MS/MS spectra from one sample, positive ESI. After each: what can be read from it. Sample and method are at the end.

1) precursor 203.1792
81.0697/11.5 (C6H9+ (C9H14 lost))
95.0853/24.5 (C7H11+ (C8H12 lost))
105.0697/14.1 (C8H9+ (C7H14 lost))
107.0853/17.7 (C8H11+ (C7H12 lost))
109.1010/21.8 (C8H13+ (C7H10 lost))
119.0853/16.5 (C9H11+ (C6H12 lost))
123.1166/11.0 (C9H15+ (C6H8 lost))
133.1009/15.5
144.0805/26.9
147.1165/66.0
157.1008/8.9
161.0957/41.7
161.1320/11.4 (C12H17+ (C3H6 lost))
203.1790/100.0 (C15H23+ (precursor))
Interpretation: The ion is C15H23+. Retention 4.4 min.

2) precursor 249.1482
81.0697/9.2 (C6H9+ (C9H12O3 lost))
105.0697/10.7 (C8H9+ (C7H12O3 lost))
107.0853/16.4 (C8H11+ (C7H10O3 lost))
119.0853/8.8 (C9H11+ (C6H10O3 lost))
133.0645/9.5 (C9H9O+ (C6H12O2 lost))
135.0801/23.2 (C9H11O+ (C6H10O2 lost))
151.0750/11.9 (C9H11O2+ (C6H10O lost))
177.1270/17.0 (C12H17O+ (C3H4O2 lost))
179.0700/9.6 (C10H11O3+ (C5H10 lost))
185.1321/18.7 (C14H17+ (CH2O2 + H2O lost))
203.1426/13.7 (C14H19O+ (CH2O2 lost))
213.1269/15.7 (C15H17O+ (2 H2O lost))
231.1375/55.2 (C15H19O2+ (H2O lost))
249.1479/100.0 (C15H21O3+ (precursor))
Interpretation: The ion is C15H21O3+. Class: Prenol lipids. Retention 4.4 min.

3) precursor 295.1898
81.0697/6.2 (C6H9+)
85.0646/13.2 (C5H9O+)
105.0697/13.3 (C8H9+ (C9H18O4 lost))
111.0438/33.2 (C6H7O2+ (C11H20O2 lost))
119.0853/4.3 (C9H11+ (C8H16O4 lost))
129.0544/100.0 (C6H9O3+ (C11H18O lost))
130.0577/5.3
147.1165/42.1
165.1271/12.3 (C11H17O+ (C6H10O3 lost))
172.1328/4.8
185.0360/4.0
193.1219/4.1 (C12H17O2+ (C5H10O2 lost))
277.1794/5.0 (C17H25O3+ (H2O lost))
295.1909/14.0 (C17H27O4+ (precursor))
Interpretation: The ion is C17H27O4+. Retention 4.4 min.

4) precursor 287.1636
81.0697/6.6 (C6H9+)
93.0697/7.7 (C7H9+ (C11H14O3 lost))
133.1009/11.1
135.1165/5.9 (C10H15+ (C8H8O3 lost))
139.0387/13.4 (C7H7O3+ (C11H16 lost))
165.0543/100.0 (C9H9O3+ (C9H14 lost))
191.0698/7.4 (C11H11O3+ (C7H12 lost))
193.0856/6.0 (C11H13O3+ (C7H10 lost))
205.0855/9.8 (C12H13O3+ (C6H10 lost))
209.1320/7.0 (C16H17+ (C2H6O3 lost))
219.1007/6.0 (C13H15O3+ (C5H8 lost))
231.1011/14.0 (C14H15O3+ (C4H8 lost))
232.1087/15.5 (C14H16O3+•)
287.1635/57.5 (C18H23O3+ (precursor))
Interpretation: The ion is C18H23O3+. Retention 4.4 min.

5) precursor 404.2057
133.1009/5.8
192.0652/10.7 (C10H10NO3+)
194.0810/7.2 (C10H12NO3+)
198.0758/9.9 (C9H12NO4+)
220.0600/35.3 (C11H10NO4+ (C11H20O2 lost))
233.1169/5.9 (C14H17O3+ (C8H13NO3 lost))
238.0704/5.5 (C11H12NO5+ (C11H18O lost))
340.1898/7.8 (C21H26NO3+ (CH2O2 + H2O lost))
344.1484/7.1 (C19H22NO5+ (C3H8O lost))
358.2004/11.8 (C21H28NO4+ (CH2O2 lost))
376.2105/9.7 (C21H30NO5+ (CO lost))
386.1951/32.6 (C22H28NO5+ (H2O lost))
387.1984/5.0
404.2057/100.0 (C22H30NO6+ (precursor))
Interpretation: The ion is C22H30NO6+. Retention 4.4 min.

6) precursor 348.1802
112.0391/3.0
133.1009/4.2
139.0387/3.8
140.0338/2.6
154.0495/3.5
165.0543/26.4 (C9H9O3+ (C10H17NO2 lost))
182.0444/24.4 (C8H8NO4+ (C11H18O lost))
205.0856/3.0
231.1009/3.7
232.1087/4.5
287.1635/100.0 (C18H23O3+ (CH3NO2 lost))
288.1670/9.1
330.1691/17.3 (C19H24NO4+ (H2O lost))
348.1796/28.1 (C19H26NO5+ (precursor))
Interpretation: Ion C19H26NO5+, likely [M+H]+ of C19H25NO5; structure open. Retention 4.4 min.

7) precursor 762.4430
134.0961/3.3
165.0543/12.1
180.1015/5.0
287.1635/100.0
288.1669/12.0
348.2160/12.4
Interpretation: No confident match or formula. Retention 4.4 min.

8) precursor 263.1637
81.0697/13.4 (C6H9+ (C10H14O3 lost))
99.0439/9.0 (C5H7O2+ (C11H16O lost))
105.0696/4.2 (C8H9+ (C8H14O3 lost))
125.0595/4.9 (C7H9O2+ (C9H14O lost))
133.1009/7.7
147.1165/10.0
151.0750/11.7 (C9H11O2+ (C7H12O lost))
163.0749/4.1 (C10H11O2+ (C6H12O lost))
175.1114/5.3 (C12H15O+ (C4H8O2 lost))
181.0856/9.1 (C10H13O3+ (C6H10 lost))
203.1063/11.0 (C13H15O2+ (C3H8O lost))
208.1089/3.5 (C12H16O3+•)
245.1531/17.7 (C16H21O2+ (H2O lost))
263.1636/100.0 (C16H23O3+ (precursor))
Interpretation: The ion is C16H23O3+. Retention 4.4 min.

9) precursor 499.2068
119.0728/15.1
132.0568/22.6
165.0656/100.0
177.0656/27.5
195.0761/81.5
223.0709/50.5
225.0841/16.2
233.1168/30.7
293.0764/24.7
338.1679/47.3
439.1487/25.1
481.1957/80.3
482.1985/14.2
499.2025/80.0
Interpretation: No confident match or formula. Retention 4.4 min.

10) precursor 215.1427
95.0853/5.6 (C7H11+ (C8H8O lost))
105.0697/5.0 (C8H9+ (C7H10O lost))
131.0853/5.6 (C10H11+ (C5H8O lost))
145.1009/11.3 (C11H13+ (C4H6O lost))
155.0850/5.9 (C12H11+ (C3H8O lost))
159.0801/27.3 (C11H11O+ (C4H8 lost))
159.1163/5.0 (C12H15+ (C3H4O lost))
169.1008/5.9 (C13H13+ (C2H6O lost))
172.0965/11.8
173.0965/6.4 (C12H13O+ (C3H6 lost))
182.1087/6.7 (C14H14+•)
187.1478/10.1 (C14H19+ (CO lost))
197.1322/22.8 (C15H17+ (H2O lost))
215.1426/100.0 (C15H19O+ (precursor))
Interpretation: The ion is C15H19O+. Class: Prenol lipids. Retention 4.5 min.

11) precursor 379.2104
87.0439/50.6 (C4H7O2+)
119.0853/81.1 (C9H11+)
133.1010/35.3
147.1165/43.8
159.1165/33.1 (C12H15+)
175.1478/36.8 (C13H19+)
180.1015/66.5
203.1427/40.7 (C14H19O+ (C7H12O5 lost))
221.1531/100.0 (C14H21O2+ (C7H10O4 lost))
229.1582/58.4 (C16H21O+ (C5H10O5 lost))
297.1842/39.3 (C20H25O2+ (CH6O4 lost))
315.1946/40.4 (C20H27O3+ (CH2O2 + H2O lost))
325.1789/47.3 (C21H25O3+ (3 H2O lost))
343.1893/75.6 (C21H27O4+ (2 H2O lost))
Interpretation: The ion is C21H31O6+. Retention 4.5 min.

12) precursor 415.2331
58.0653/100.0 (C3H8N+)
115.0863/9.1 (C5H11N2O+)
132.0804/11.2 (C9H10N+)
171.1488/22.7 (C9H19N2O+)
189.1018/19.7 (C11H13N2O+)
199.1437/14.9 (C10H19N2O2+)
217.0967/21.7 (C12H13N2O2+ (C10H18N2O2 lost))
238.1544/14.4 (C12H20N3O2+ (C10H11NO2 lost))
256.1803/19.5 (C16H22N3+ (C6H9NO4 lost))
302.1492/28.3 (C16H20N3O3+ (C6H11NO lost))
312.1698/51.0 (C18H22N3O2+ (C4H9NO2 lost))
330.1802/12.3 (C18H24N3O3+ (C4H7NO lost))
358.2115/9.3 (C20H28N3O3+ (C2H3NO lost))
415.2331/21.8 (C22H31N4O4+ (precursor))
Interpretation: C22H30N4O4, seen as [M+H]+. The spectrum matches Tentoxin, c1ccccc1C=C1C(=O)NCC(=O)N(C)C(C)C(=O)NC(CC(C)C)C(=O)N1C (MSI level 2). A positional isomer or stereoisomer could give the same spectrum. Belongs to Organic acids and derivatives / Carboxylic acids and derivatives. Retention 4.5 min.

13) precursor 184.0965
81.0697/3.5 (C6H9+ (C3H5NO3 lost))
97.0646/3.8 (C6H9O+ (C3H5NO2 lost))
111.0801/2.5 (C7H11O+ (C2H3NO2 lost))
121.0646/3.8 (C8H9O+ (CH5NO2 lost))
121.1009/3.3
125.0595/30.0 (C7H9O2+ (C2H5NO lost))
139.0751/40.2 (C8H11O2+ (CH3NO lost))
141.0542/3.8 (C7H9O3+ (C2H5N lost))
142.0493/3.4 (C6H8NO3+ (C3H6 lost))
142.0860/3.5 (C7H12NO2+ (C2H2O lost))
157.0857/4.9 (C8H13O3+ (HCN lost))
166.0858/10.3 (C9H12NO2+ (H2O lost))
167.0699/23.2 (C9H11O3+ (NH3 lost))
184.0964/100.0 (C9H14NO3+ (precursor))
Interpretation: Ion C9H14NO3+, likely [M+H]+ of C9H13NO3; structure open. Retention 4.5 min.
Ranked candidates for C9H13NO3 [M+H]+: 3-Aipta, CC(=O)C1=C(O)C(C(C)C)NC1=O 0.15; other 0.85

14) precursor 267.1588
81.0697/5.8 (C6H9+ (C9H14O4 lost))
95.0854/4.5 (C7H11+ (C8H12O4 lost))
107.0853/13.7 (C8H11+ (C7H12O4 lost))
111.0438/10.6 (C6H7O2+ (C9H16O2 lost))
137.0595/100.0 (C8H9O2+ (C7H14O2 lost))
138.0628/4.7
175.1478/6.0 (C13H19+ (C2H4O4 lost))
185.1321/8.6 (C14H17+ (CH6O4 lost))
203.1427/12.1 (C14H19O+ (CH2O2 + H2O lost))
213.1269/8.8 (C15H17O+ (3 H2O lost))
221.1530/8.0 (C14H21O2+ (CH2O2 lost))
231.1375/8.4 (C15H19O2+ (2 H2O lost))
249.1481/35.2 (C15H21O3+ (H2O lost))
267.1588/34.4 (C15H23O4+ (precursor))
Interpretation: The ion is C15H23O4+. Retention 4.5 min.

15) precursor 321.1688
95.0490/18.0 (C6H7O+)
121.1009/27.1
123.0438/42.9 (C7H7O2+ (C11H18O3 lost))
141.0544/23.4 (C7H9O3+ (C11H16O2 lost))
145.1009/24.5 (C11H13+ (C7H12O5 lost))
161.0958/24.2 (C11H13O+ (C7H12O4 lost))
163.1114/85.7 (C11H15O+ (C7H10O4 lost))
181.1219/51.7 (C11H17O2+ (C7H8O3 lost))
239.1424/19.6 (C17H19O+ (CH6O4 lost))
257.1530/30.4 (C17H21O2+ (CH2O2 + H2O lost))
267.1374/50.8 (C18H19O2+ (3 H2O lost))
285.1479/66.0 (C18H21O3+ (2 H2O lost))
303.1583/81.2 (C18H23O4+ (H2O lost))
321.1687/100.0 (C18H25O5+ (precursor))
Interpretation: Ion C18H25O5+, likely [M+H]+ of C18H24O5; structure open. Retention 4.5 min.
Ranked candidates for C18H24O5 [M+H]+: CC12CCC3C(CCC4(O)C(O)C(=O)C=CC34O)C1CCC2=O 0.04; Tricycloalternarene L, CC(CCC(=O)O)C1=CCC2(C)OC3=C(CC12)C(=O)CCC3O 0.03; Tricycloalternarene a, CC(CCC(=O)O)C1=CCC2(C)OC3=C(CC12)C(=O)C(O)CC3 0.03; other 0.90

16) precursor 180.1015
95.0489/5.2 (C6H7O+ (C4H7NO lost))
120.0442/26.7 (C7H6NO+ (C3H8O lost))
121.0645/6.6 (C8H9O+ (C2H5NO lost))
121.1009/6.7
124.0391/5.4 (C6H6NO2+ (C4H8 lost))
134.0961/100.0 (C9H12N+ (CH2O2 lost))
135.0997/6.7
138.0547/5.0 (C7H8NO2+ (C3H6 lost))
138.0910/6.1 (C8H12NO+ (C2H2O lost))
139.0387/5.9
161.0593/14.2
162.0648/4.9
163.0750/5.1 (C10H11O2+ (NH3 lost))
180.1014/33.3 (C10H14NO2+ (precursor))
Interpretation: The ion is C10H14NO2+. Class: Carboxylic acids and derivatives. Retention 4.6 min.

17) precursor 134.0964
79.0541/1.7 (C6H7+ (C3H5N lost))
91.0539/1.9 (C7H7+ (C2H5N lost))
93.0698/2.1 (C7H9+ (C2H3N lost))
105.0697/8.2 (C8H9+ (CH3N lost))
106.0731/1.2
107.0489/0.8
107.0853/0.8 (C8H11+ (HCN lost))
117.0696/0.6
119.0727/17.7 (C8H9N+•)
120.0760/0.8
134.0961/100.0 (C9H12N+ (precursor))
Interpretation: The ion is C9H12N+. Possibly formed in the source. Retention 4.6 min.

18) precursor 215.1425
105.0697/6.4 (C8H9+ (C7H10O lost))
131.0853/5.5 (C10H11+ (C5H8O lost))
143.0852/3.6 (C11H11+ (C4H8O lost))
145.1009/14.0 (C11H13+ (C4H6O lost))
155.0852/9.4 (C12H11+ (C3H8O lost))
157.1009/6.9 (C12H13+ (C3H6O lost))
159.0801/11.4 (C11H11O+ (C4H8 lost))
159.1164/6.5 (C12H15+ (C3H4O lost))
169.1008/9.7 (C13H13+ (C2H6O lost))
173.0958/6.3 (C12H13O+ (C3H6 lost))
182.1087/11.5 (C14H14+•)
187.1478/13.0 (C14H19+ (CO lost))
197.1321/41.7 (C15H17+ (H2O lost))
215.1426/100.0 (C15H19O+ (precursor))
Interpretation: The ion is C15H19O+. Class: Prenol lipids. Retention 4.6 min.

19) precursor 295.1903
81.0698/9.0 (C6H9+)
85.0646/9.6 (C5H9O+)
93.0698/5.7 (C7H9+)
95.0854/7.0 (C7H11+)
97.1010/5.7 (C7H13+ (C10H14O4 lost))
105.0697/10.8 (C8H9+ (C9H18O4 lost))
107.0853/5.7 (C8H11+ (C9H16O4 lost))
111.0439/14.4 (C6H7O2+ (C11H20O2 lost))
121.1010/5.9
129.0544/100.0 (C6H9O3+ (C11H18O lost))
147.1165/34.6
165.1271/10.1 (C11H17O+ (C6H10O3 lost))
277.2153/11.8
295.1902/6.4 (C17H27O4+ (precursor))
Interpretation: The ion is C17H27O4+. Retention 4.7 min.

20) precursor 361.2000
99.0439/9.9 (C5H7O2+)
123.0438/16.7 (C7H7O2+)
134.0962/26.9
145.1009/16.5 (C11H13+)
147.1165/13.3
159.1164/9.9 (C12H15+)
175.1114/16.0 (C12H15O+ (C9H14O4 lost))
187.1478/20.7 (C14H19+ (C7H10O5 lost))
197.1321/28.4 (C15H17+ (C6H12O5 lost))
215.1426/100.0 (C15H19O+ (C6H10O4 lost))
297.1840/10.0 (C20H25O2+ (CH2O2 + H2O lost))
325.1790/14.1 (C21H25O3+ (2 H2O lost))
343.1895/24.1 (C21H27O4+ (H2O lost))
361.1997/37.7 (C21H29O5+ (precursor))
Interpretation: The ion is C21H29O5+. Retention 4.7 min.

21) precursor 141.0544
55.0181/10.5 (C3H3O+ (C4H6O2 lost))
67.0542/4.0 (C5H7+ (C2H2O3 lost))
95.0490/18.5 (C6H7O+ (CH2O2 lost))
96.0523/0.6
123.0438/20.3 (C7H7O2+ (H2O lost))
124.0470/0.9
141.0544/100.0 (C7H9O3+ (precursor))
Interpretation: The ion is C7H9O3+. Retention 4.7 min.

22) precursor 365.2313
69.0698/36.5 (C5H9+)
107.0853/44.1 (C8H11+)
109.1010/53.6 (C8H13+)
119.0853/34.6 (C9H11+)
121.1010/36.6
123.0438/49.2 (C7H7O2+)
145.1009/34.7 (C11H13+)
147.1166/35.1
175.0750/91.7 (C11H11O2+ (C10H22O3 lost))
176.0786/40.8
189.1636/40.3 (C14H21+ (C7H12O5 lost))
201.1634/41.3 (C15H21+ (C6H12O5 lost))
329.2101/78.1 (C21H29O3+ (2 H2O lost))
347.2206/100.0 (C21H31O4+ (H2O lost))
Interpretation: The ion is C21H33O5+. Retention 4.7 min.

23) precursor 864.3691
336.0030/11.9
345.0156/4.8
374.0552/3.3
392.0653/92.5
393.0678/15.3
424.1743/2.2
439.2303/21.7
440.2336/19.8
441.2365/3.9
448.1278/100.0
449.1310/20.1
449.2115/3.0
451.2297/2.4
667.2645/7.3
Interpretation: Unknown. Retention 4.7 min.

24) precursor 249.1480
85.0283/5.9 (C4H5O2+ (C11H16O lost))
109.1011/4.4 (C8H13+ (C7H8O3 lost))
119.0853/3.3 (C9H11+ (C6H10O3 lost))
145.0645/71.3 (C10H9O+ (C5H12O2 lost))
146.0678/3.3
147.0802/4.8 (C10H11O+ (C5H10O2 lost))
159.0802/3.1 (C11H11O+ (C4H10O2 lost))
175.0751/11.7 (C11H11O2+ (C4H10O lost))
185.1321/3.5 (C14H17+ (CH2O2 + H2O lost))
201.1271/20.3 (C14H17O+ (CH4O2 lost))
203.1427/42.0 (C14H19O+ (CH2O2 lost))
213.1270/6.3 (C15H17O+ (2 H2O lost))
231.1376/36.1 (C15H19O2+ (H2O lost))
249.1481/100.0 (C15H21O3+ (precursor))
Interpretation: Ion C15H21O3+, likely [M+H]+ of C15H20O3; structure open. Retention 4.7 min.

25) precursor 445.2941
121.0646/4.0 (C8H9O+)
123.0802/4.0 (C8H11O+)
133.1009/3.4
219.1740/4.8 (C15H23O+)
267.1738/3.7
295.2051/5.1 (C21H27O+ (C6H14O4 lost))
313.2155/21.6 (C21H29O2+ (C6H12O3 lost))
341.2103/7.3 (C22H29O3+ (C5H12O2 lost))
391.2622/13.8 (C27H35O2+ (3 H2O lost))
409.2727/100.0 (C27H37O3+ (2 H2O lost))
410.2762/17.5
427.2831/23.7 (C27H39O4+ (H2O lost))
428.2871/4.3
445.2941/41.2 (C27H41O5+ (precursor))
Interpretation: The ion is C27H41O5+. Retention 4.7 min.

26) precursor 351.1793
85.0282/3.1
103.0388/7.6 (C4H7O3+)
109.1009/2.4
145.0645/13.9 (C10H9O+)
147.0802/2.2
175.0750/13.4 (C11H11O2+ (C8H16O4 lost))
185.1320/4.3 (C14H17+ (C5H10O6 lost))
201.1269/2.2
203.1426/5.5 (C14H19O+ (C5H8O5 lost))
213.1269/100.0 (C15H17O+ (C4H10O5 lost))
214.1303/9.7
231.1375/50.0 (C15H19O2+ (C4H8O4 lost))
232.1408/4.6
351.1792/6.5 (C19H27O6+ (precursor))
Interpretation: Ion C19H27O6+, likely [M+H]+ of C19H26O6; structure open. Retention 4.8 min.

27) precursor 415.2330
58.0653/100.0 (C3H8N+)
132.0805/10.7 (C9H10N+)
171.1487/26.2 (C9H19N2O+)
189.1018/14.2 (C11H13N2O+)
199.1437/18.2 (C10H19N2O2+)
217.0967/15.8 (C12H13N2O2+ (C10H18N2O2 lost))
238.1544/13.5 (C12H20N3O2+ (C10H11NO2 lost))
256.1801/21.9 (C16H22N3+ (C6H9NO4 lost))
294.0752/10.3
302.1494/17.8 (C16H20N3O3+ (C6H11NO lost))
312.1698/61.8 (C18H22N3O2+ (C4H9NO2 lost))
330.1802/14.6 (C18H24N3O3+ (C4H7NO lost))
358.2119/11.8 (C20H28N3O3+ (C2H3NO lost))
415.2331/26.0 (C22H31N4O4+ (precursor))
Interpretation: Tentoxin, C22H30N4O4, [M+H]+, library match (level 2). SMILES CC(C)CC1NC(=O)C(C)N(C)C(=O)CNC(=O)C(=Cc2ccccc2)N(C)C1=O No standard was run, so an isomer is possible. (Organic acids and derivatives / Carboxylic acids and derivatives). Retention 4.8 min.

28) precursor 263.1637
81.0697/8.9 (C6H9+ (C10H14O3 lost))
99.0439/16.7 (C5H7O2+ (C11H16O lost))
125.0595/7.2 (C7H9O2+ (C9H14O lost))
133.1010/8.6
139.0751/13.5 (C8H11O2+ (C8H12O lost))
147.1165/17.3
151.0750/10.3 (C9H11O2+ (C7H12O lost))
161.0957/12.8 (C11H13O+ (C5H10O2 lost))
163.0750/7.7 (C10H11O2+ (C6H12O lost))
165.0906/10.8 (C10H13O2+ (C6H10O lost))
203.1062/86.2 (C13H15O2+ (C3H8O lost))
217.1219/8.9 (C14H17O2+ (C2H6O lost))
245.1531/44.2 (C16H21O2+ (H2O lost))
263.1636/100.0 (C16H23O3+ (precursor))
Interpretation: The ion is C16H23O3+. Retention 4.8 min.

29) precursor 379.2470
95.0489/69.7 (C6H7O+)
95.0853/36.3 (C7H11+)
109.1009/58.9 (C8H13+)
119.0853/52.6 (C9H11+)
121.1010/60.1
123.0437/86.0 (C7H7O2+)
133.1009/38.8
145.1008/59.1 (C11H13+)
147.1164/47.5
155.0700/58.0 (C8H11O3+)
187.1478/53.9 (C14H19+ (C8H16O5 lost))
189.1634/84.5 (C14H21+ (C8H14O5 lost))
343.2263/100.0 (C22H31O3+ (2 H2O lost))
361.2372/51.9 (C22H33O4+ (H2O lost))
Interpretation: The ion is C22H35O5+. Class: Prenol lipids. Retention 4.8 min.

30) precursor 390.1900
107.0853/5.4 (C8H11+)
133.1009/4.0
149.0230/7.8 (C8H5O3+)
149.1322/4.0 (C11H17+)
154.0494/4.7 (C7H8NO3+)
182.0444/38.3 (C8H8NO4+)
210.0756/6.3 (C10H12NO4+ (C11H16O2 lost))
302.1740/3.9
312.1589/3.7
330.1691/100.0 (C19H24NO4+ (C2H4O2 lost))
331.1717/12.0
361.2118/4.9
372.1793/8.4 (C21H26NO5+ (H2O lost))
390.1888/10.7 (C21H28NO6+ (precursor))
Interpretation: Ion C21H28NO6+, likely [M+H]+ of C21H27NO6; structure open. Retention 4.8 min.

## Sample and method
Organism or sample type: Alternaria
Acquired on: Q Exactive
Time: 3 weeks
Extract: ethyl acetate
Material: fungal culture extract
Method: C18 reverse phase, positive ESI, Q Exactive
Data set: Chemical and Genetic Fungal Diversity
